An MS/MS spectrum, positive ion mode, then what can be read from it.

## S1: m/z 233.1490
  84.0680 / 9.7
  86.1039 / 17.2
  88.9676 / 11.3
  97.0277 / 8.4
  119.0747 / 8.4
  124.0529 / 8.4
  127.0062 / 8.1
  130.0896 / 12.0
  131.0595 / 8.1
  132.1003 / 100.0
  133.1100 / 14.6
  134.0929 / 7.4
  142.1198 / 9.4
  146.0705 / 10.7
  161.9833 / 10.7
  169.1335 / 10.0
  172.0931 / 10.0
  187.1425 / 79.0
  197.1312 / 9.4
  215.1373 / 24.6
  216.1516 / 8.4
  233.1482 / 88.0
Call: C10H21N2O4+; most likely C10H20N2O4 as [M+H]+. No structure assigned. Class: Carboxylic acids and derivatives. Estimated probability 0.98. RT = 34 s.
Structure candidates for C10H20N2O4 [M+H]+, most likely first: 2-[(3-amino-2-hydroxybutanoyl)amino]-4-methylpentanoic acid, CC(C)CC(NC(=O)C(O)C(C)N)C(=O)O (39%); Threonylleucine, CC(C)CC(NC(=O)C(N)C(C)O)C(=O)O (14%); other (47%)

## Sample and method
Source: Homo sapiens
Mass spectrometer: maXis
Study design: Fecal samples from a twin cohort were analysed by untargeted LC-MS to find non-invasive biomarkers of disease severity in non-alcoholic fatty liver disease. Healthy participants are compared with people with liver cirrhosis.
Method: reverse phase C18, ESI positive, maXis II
Clinical group: healthy
Material: feces
Extract: methanol-water (1:1)
Dataset: twin study
